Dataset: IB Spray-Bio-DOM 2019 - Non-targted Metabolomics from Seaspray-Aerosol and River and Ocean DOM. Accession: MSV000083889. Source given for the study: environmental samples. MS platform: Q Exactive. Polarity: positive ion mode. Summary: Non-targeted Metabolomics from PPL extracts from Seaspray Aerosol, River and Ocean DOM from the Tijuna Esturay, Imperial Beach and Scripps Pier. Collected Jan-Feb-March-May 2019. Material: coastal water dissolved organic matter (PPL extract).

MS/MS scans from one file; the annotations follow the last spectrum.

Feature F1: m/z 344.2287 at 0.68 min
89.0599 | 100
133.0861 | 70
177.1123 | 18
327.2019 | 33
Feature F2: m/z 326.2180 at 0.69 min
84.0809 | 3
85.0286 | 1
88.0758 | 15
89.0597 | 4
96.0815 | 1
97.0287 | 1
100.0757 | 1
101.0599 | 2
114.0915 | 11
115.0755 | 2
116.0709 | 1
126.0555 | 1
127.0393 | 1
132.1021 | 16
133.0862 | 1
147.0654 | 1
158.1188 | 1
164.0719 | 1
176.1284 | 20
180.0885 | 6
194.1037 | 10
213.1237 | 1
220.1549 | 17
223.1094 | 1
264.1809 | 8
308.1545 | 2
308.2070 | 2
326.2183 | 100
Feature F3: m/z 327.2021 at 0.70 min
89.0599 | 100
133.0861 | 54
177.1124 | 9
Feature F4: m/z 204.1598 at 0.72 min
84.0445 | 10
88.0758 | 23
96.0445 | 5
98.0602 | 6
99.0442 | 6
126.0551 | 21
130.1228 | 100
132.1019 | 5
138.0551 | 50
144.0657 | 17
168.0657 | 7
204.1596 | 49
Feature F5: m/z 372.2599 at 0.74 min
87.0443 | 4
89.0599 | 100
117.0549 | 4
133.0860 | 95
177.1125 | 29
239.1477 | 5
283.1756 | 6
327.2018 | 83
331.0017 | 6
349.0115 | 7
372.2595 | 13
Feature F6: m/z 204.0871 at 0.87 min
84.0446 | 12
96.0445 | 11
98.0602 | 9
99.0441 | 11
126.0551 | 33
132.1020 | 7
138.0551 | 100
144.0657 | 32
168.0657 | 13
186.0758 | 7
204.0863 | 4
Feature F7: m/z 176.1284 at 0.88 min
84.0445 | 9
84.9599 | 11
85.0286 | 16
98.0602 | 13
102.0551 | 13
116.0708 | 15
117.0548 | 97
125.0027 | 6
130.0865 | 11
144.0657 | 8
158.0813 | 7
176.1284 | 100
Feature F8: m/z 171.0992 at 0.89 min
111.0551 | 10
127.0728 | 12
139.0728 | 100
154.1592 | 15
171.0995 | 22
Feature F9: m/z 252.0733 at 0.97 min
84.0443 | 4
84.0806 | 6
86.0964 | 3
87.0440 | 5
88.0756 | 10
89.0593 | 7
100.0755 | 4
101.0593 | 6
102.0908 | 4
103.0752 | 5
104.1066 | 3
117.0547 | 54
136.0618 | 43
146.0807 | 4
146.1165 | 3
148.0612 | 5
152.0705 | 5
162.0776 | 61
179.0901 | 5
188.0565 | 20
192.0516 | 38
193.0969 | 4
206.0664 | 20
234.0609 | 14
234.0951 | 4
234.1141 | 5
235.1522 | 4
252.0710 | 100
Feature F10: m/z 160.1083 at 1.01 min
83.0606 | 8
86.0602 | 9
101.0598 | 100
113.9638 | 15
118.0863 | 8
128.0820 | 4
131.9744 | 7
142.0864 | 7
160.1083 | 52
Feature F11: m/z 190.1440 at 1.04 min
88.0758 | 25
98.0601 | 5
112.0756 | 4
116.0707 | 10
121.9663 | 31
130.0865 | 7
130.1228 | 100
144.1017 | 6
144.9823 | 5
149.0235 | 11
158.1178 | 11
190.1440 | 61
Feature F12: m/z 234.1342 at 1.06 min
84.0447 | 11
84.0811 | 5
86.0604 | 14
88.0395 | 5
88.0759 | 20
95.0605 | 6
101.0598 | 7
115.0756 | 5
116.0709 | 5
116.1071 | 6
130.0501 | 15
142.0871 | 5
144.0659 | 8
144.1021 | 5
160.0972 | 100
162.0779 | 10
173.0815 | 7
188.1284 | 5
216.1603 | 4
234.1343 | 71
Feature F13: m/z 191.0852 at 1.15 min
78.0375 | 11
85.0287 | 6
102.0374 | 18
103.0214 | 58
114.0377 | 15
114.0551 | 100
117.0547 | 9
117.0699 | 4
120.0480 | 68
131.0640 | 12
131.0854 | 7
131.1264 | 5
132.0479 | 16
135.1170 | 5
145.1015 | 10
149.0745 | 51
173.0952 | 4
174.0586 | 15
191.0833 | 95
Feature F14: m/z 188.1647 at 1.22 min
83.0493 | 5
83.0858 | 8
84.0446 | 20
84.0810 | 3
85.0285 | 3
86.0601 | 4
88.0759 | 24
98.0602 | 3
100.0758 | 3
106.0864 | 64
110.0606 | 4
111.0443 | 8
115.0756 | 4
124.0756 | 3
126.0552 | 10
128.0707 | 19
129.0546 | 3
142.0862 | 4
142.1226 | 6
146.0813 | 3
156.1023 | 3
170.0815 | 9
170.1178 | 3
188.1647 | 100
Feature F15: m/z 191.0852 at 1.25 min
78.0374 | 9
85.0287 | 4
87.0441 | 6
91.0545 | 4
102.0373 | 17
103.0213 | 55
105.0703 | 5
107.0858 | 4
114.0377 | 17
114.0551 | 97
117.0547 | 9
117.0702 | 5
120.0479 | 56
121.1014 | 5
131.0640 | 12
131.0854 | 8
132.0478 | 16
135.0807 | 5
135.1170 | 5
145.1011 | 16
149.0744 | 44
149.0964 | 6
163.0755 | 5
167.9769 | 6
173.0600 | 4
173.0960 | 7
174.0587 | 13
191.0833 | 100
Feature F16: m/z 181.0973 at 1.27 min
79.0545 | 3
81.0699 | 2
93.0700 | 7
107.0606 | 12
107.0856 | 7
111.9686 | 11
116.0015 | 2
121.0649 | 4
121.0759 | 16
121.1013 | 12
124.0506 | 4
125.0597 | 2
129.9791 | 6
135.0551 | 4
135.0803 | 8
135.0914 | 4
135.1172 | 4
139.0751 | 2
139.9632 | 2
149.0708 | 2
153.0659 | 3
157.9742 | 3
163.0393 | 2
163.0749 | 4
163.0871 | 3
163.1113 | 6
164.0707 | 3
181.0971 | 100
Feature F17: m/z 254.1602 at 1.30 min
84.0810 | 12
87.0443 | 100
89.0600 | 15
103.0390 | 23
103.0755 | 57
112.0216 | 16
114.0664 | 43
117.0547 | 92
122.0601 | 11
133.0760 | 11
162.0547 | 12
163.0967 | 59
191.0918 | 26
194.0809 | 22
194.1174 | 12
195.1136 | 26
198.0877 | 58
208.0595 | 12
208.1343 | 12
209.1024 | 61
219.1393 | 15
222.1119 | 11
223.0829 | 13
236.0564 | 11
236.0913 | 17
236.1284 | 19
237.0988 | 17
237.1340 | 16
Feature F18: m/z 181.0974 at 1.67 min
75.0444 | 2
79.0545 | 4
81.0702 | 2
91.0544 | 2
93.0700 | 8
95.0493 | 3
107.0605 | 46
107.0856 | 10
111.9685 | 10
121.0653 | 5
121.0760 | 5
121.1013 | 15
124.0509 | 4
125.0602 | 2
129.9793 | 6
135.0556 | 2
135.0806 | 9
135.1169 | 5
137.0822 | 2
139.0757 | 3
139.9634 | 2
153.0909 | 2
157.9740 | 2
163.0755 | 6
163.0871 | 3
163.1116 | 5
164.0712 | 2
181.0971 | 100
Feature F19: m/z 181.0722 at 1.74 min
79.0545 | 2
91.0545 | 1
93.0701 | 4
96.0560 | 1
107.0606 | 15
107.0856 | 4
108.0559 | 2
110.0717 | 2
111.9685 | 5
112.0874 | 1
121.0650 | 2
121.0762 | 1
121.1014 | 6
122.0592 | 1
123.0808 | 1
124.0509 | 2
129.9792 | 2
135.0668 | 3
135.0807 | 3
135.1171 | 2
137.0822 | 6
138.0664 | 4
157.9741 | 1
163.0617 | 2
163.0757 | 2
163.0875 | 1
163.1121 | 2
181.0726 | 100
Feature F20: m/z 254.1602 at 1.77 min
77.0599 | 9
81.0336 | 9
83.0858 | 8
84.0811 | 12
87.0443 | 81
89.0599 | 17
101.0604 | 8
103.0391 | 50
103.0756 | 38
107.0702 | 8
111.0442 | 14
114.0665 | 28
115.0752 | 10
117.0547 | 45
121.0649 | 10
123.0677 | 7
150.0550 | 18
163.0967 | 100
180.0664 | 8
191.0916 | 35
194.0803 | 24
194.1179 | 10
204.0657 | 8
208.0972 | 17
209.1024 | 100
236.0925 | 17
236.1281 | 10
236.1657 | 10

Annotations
F1 (344.2287): [M+NH4]+ of C14H30O8: heptaethylene glycol, OCCOCCOCCOCCOCCOCCOCCO, or an isomer much like it. (p = 0.98).
Ranked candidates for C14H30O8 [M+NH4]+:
heptaethylene glycol, OCCOCCOCCOCCOCCOCCOCCO, p=48%
other, p=52%
Peak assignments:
89.0599 C4H9O2+
177.1123 C8H17O4+
327.2019 C14H31O8+ (loss of NH3)
F2 (326.2180): C14H32NO7+; most likely C14H31NO7 as [M+H]+. No structure assigned.
Peak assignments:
84.0809 C5H10N+
85.0286 C4H5O2+
88.0758 C4H10NO+
89.0597 C4H9O2+
96.0815 C6H10N+
97.0287 C5H5O2+
100.0757 C5H10NO+
101.0599 C5H9O2+
114.0915 C6H12NO+
115.0755 C6H11O2+
116.0709 C5H10NO2+
126.0555 C6H8NO2+
127.0393 C6H7O3+
132.1021 C6H14NO2+
147.0654 C6H11O4+
176.1284 C8H18NO3+
220.1549 C10H22NO4+
264.1809 C12H26NO5+ (loss of C2H6O2)
308.2070 C14H30NO6+ (loss of H2O)
326.2183 C14H32NO7+ precursor
F3 (327.2021): heptaethylene glycol, OCCOCCOCCOCCOCCOCCOCCO; C14H30O8, [M+H]+. No standard was run. (p = 0.98).
Ranked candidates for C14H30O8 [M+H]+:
heptaethylene glycol, OCCOCCOCCOCCOCCOCCOCCO, p=98%
other, p=2%
Peak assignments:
89.0599 C4H9O2+ (piece *CCOCCO)
177.1124 C8H17O4+ (piece *CCOCCOCCOCCO)
F4 (204.1598): C10H22NO3+; most likely C10H21NO3 as [M+H]+. No structure assigned. (p = 0.91).
Peak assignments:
84.0445 C4H6NO+
88.0758 C4H10NO+
96.0445 C5H6NO+
98.0602 C5H8NO+
99.0442 C5H7O2+
130.1228 C7H16NO+ (loss of C3H6O2)
132.1019 C6H14NO2+ (loss of C4H8O)
204.1596 C10H22NO3+ precursor
F5 (372.2599): C16H38NO8+; most likely C16H34O8 as [M+NH4]+. No structure assigned. Class: Organooxygen compounds. (p = 0.95).
Ranked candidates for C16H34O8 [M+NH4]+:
CCOCCOCCOCCOCCOCCOCCOCCO, p=20%
other, p=80%
Peak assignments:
87.0443 C4H7O2+
89.0599 C4H9O2+
117.0549 C5H9O3+
177.1125 C8H17O4+
283.1756 C12H27O7+ (loss of C4H11NO)
327.2018 C14H31O8+ (loss of C2H7N)
372.2595 C16H38NO8+ precursor
F6 (204.0871): The ion is C8H14NO5+. Possibly formed in the source. (p = 1.00).
Peak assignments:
84.0446 C4H6NO+
96.0445 C5H6NO+
98.0602 C5H8NO+
99.0441 C5H7O2+
126.0551 C6H8NO2+ (loss of C2H6O3)
132.1020 C6H14NO2+ (loss of C2O3)
138.0551 C7H8NO2+ (loss of CH6O3)
144.0657 C6H10NO3+ (loss of C2H4O2)
168.0657 C8H10NO3+ (loss of 2 H2O)
186.0758 C8H12NO4+ (loss of H2O)
204.0863 C8H14NO5+ precursor
F7 (176.1284): The ion is C8H18NO3+.
Ranked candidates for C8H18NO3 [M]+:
[(2R)-2-hydroxy-4-methoxy-4-oxobutyl]-trimethylazanium, COC(=O)CC(O)C[N+](C)(C)C, p=47%
other, p=53%
Peak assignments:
84.0445 C4H6NO+ (loss of C4H12O2)
85.0286 C4H5O2+ (loss of C4H13NO)
98.0602 C5H8NO+ (loss of C3H10O2)
102.0551 C4H8NO2+ (loss of C4H10O)
116.0708 C5H10NO2+ (loss of C3H8O)
117.0548 C5H9O3+ (loss of C3H9N)
130.0865 C6H12NO2+ (loss of C2H6O)
176.1284 C8H18NO3+ precursor
F8 (171.0992): C5H11N6O+; most likely C5H10N6O as [M+H]+. No structure assigned.
Ranked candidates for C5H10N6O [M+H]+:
2-N-(methoxymethyl)-1,3,5-triazine-2,4,6-triamine, COCNc1nc(N)nc(N)n1, p=46%
other, p=54%
F9 (252.0733): Unassigned.
F10 (160.1083): C6H14N3O2+; most likely C6H13N3O2 as [M+H]+. No structure assigned. (p = 0.98).
Ranked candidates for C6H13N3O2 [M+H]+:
Guanidinobutyric acid methyl ester, COC(=O)CCCNC(=N)N, p=37%
delta-guanidinovaleric acid, N=C(N)NCCCCC(=O)O, p=7%
other, p=56%
Peak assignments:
83.0606 C4H7N2+ (loss of C2H7NO2)
86.0602 C4H8NO+ (loss of C2H6N2O)
101.0598 C5H9O2+ (loss of CH5N3)
118.0863 C5H12NO2+ (loss of CH2N2)
128.0820 C5H10N3O+ (loss of CH4O)
160.1083 C6H14N3O2+ precursor
F11 (190.1440): C9H20NO3+; most likely C9H19NO3 as [M+H]+. No structure assigned.
Ranked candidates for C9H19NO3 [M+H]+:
CC(C)CC(NC(C)CO)C(=O)O, p=48%
2-(2-hydroxypropylamino)-4-methylpentanoic acid, CC(C)CC(NCC(C)O)C(=O)O, p=23%
other, p=29%
Peak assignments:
88.0758 C4H10NO+
98.0601 C5H8NO+ (loss of C4H12O2)
112.0756 C6H10NO+ (loss of C3H10O2)
116.0707 C5H10NO2+ (loss of C4H10O)
130.0865 C6H12NO2+ (loss of C3H8O)
130.1228 C7H16NO+ (loss of C2H4O2)
144.1017 C7H14NO2+ (loss of C2H6O)
158.1178 C8H16NO2+ (loss of CH4O)
190.1440 C9H20NO3+ precursor
F12 (234.1342): C10H20NO5+; most likely C10H19NO5 as [M+H]+. No structure assigned.
Peak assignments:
84.0447 C4H6NO+
84.0811 C5H10N+
86.0604 C4H8NO+
88.0395 C3H6NO2+
88.0759 C4H10NO+
101.0598 C5H9O2+
115.0756 C6H11O2+
116.0709 C5H10NO2+
116.1071 C6H14NO+
130.0501 C5H8NO3+
142.0871 C7H12NO2+ (loss of C3H8O3)
144.0659 C6H10NO3+ (loss of C4H10O2)
144.1021 C7H14NO2+ (loss of C3H6O3)
160.0972 C7H14NO3+ (loss of C3H6O2)
173.0815 C8H13O4+ (loss of C2H7NO)
188.1284 C9H18NO3+ (loss of CH2O2)
234.1343 C10H20NO5+ precursor
F13 (191.0852): No annotation.
F14 (188.1647): C10H22NO2+; most likely C10H21NO2 as [M+H]+. No structure assigned.
Ranked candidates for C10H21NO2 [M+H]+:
Cyclohexyldiethanolamine, OCCN(CCO)C1CCCCC1, p=13%
other, p=87%
Peak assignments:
83.0493 C5H7O+
83.0858 C6H11+
84.0446 C4H6NO+
84.0810 C5H10N+
85.0285 C4H5O2+
86.0601 C4H8NO+
88.0759 C4H10NO+
98.0602 C5H8NO+ (loss of C5H14O)
100.0758 C5H10NO+ (loss of C5H12O)
106.0864 C4H12NO2+ (loss of C6H10)
115.0756 C6H11O2+ (loss of C4H11N)
142.1226 C8H16NO+ (loss of C2H6O)
188.1647 C10H22NO2+ precursor
F15 (191.0852): Unassigned.
F16 (181.0973): The ion is C9H13N2O2+.
Peak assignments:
79.0545 C6H7+
81.0699 C6H9+
93.0700 C7H9+ (loss of C2H4N2O2)
107.0606 C6H7N2+ (loss of C3H6O2)
107.0856 C8H11+ (loss of CH2N2O2)
121.0649 C8H9O+ (loss of CH4N2O)
121.0759 C7H9N2+ (loss of C2H4O2)
125.0597 C7H9O2+ (loss of C2H4N2)
135.0551 C7H7N2O+ (loss of C2H6O)
135.0914 C8H11N2+ (loss of CH2O2)
139.0751 C8H11O2+ (loss of CH2N2)
149.0708 C8H9N2O+ (loss of CH4O)
153.0659 C7H9N2O2+ (loss of C2H4)
163.0871 C9H11N2O+ (loss of H2O)
164.0707 C9H10NO2+ (loss of NH3)
181.0971 C9H13N2O2+ precursor
F17 (254.1602): C10H24NO6+; most likely C10H20O6 as [M+NH4]+. No structure assigned. (p = 0.92).
Peak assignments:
87.0443 C4H7O2+
89.0600 C4H9O2+
103.0390 C4H7O3+
103.0755 C5H11O2+
117.0547 C5H9O3+
163.0967 C7H15O4+ (loss of C3H9NO2)
191.0918 C8H15O5+ (loss of C2H9NO)
209.1024 C8H17O6+ (loss of C2H7N)
237.1340 C10H21O6+ (loss of NH3)
F18 (181.0974): The ion is C9H13N2O2+. (p = 0.99).
Peak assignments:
75.0444 C3H7O2+
79.0545 C6H7+
81.0702 C6H9+
91.0544 C7H7+ (loss of C2H6N2O2)
93.0700 C7H9+ (loss of C2H4N2O2)
95.0493 C6H7O+ (loss of C3H6N2O)
107.0605 C6H7N2+ (loss of C3H6O2)
107.0856 C8H11+ (loss of CH2N2O2)
121.0653 C8H9O+ (loss of CH4N2O)
121.0760 C7H9N2+ (loss of C2H4O2)
125.0602 C7H9O2+ (loss of C2H4N2)
135.0556 C7H7N2O+ (loss of C2H6O)
139.0757 C8H11O2+ (loss of CH2N2)
163.0871 C9H11N2O+ (loss of H2O)
164.0712 C9H10NO2+ (loss of NH3)
181.0971 C9H13N2O2+ precursor
F19 (181.0722): C7H9N4O2+; most likely C7H8N4O2 as [M+H]+. No structure assigned. (p = 0.95).
Peak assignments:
96.0560 C4H6N3+ (loss of C3H3NO2)
107.0606 C6H7N2+ (loss of CH2N2O2)
108.0559 C5H6N3+ (loss of C2H3NO2)
110.0717 C5H8N3+ (loss of C2HNO2)
124.0509 C5H6N3O+ (loss of C2H3NO)
135.0668 C6H7N4+ (loss of CH2O2)
137.0822 C6H9N4+ (loss of CO2)
138.0664 C6H8N3O+ (loss of HNCO)
163.0617 C7H7N4O+ (loss of H2O)
181.0726 C7H9N4O2+ precursor
F20 (254.1602): C10H24NO6+; most likely C10H20O6 as [M+NH4]+. No structure assigned.
Peak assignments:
77.0599 C3H9O2+
81.0336 C5H5O+
83.0858 C6H11+
87.0443 C4H7O2+
89.0599 C4H9O2+
101.0604 C5H9O2+
103.0391 C4H7O3+
103.0756 C5H11O2+
107.0702 C4H11O3+
111.0442 C6H7O2+
115.0752 C6H11O2+
117.0547 C5H9O3+
121.0649 C8H9O+
163.0967 C7H15O4+ (loss of C3H9NO2)
191.0916 C8H15O5+ (loss of C2H9NO)
209.1024 C8H17O6+ (loss of C2H7N)
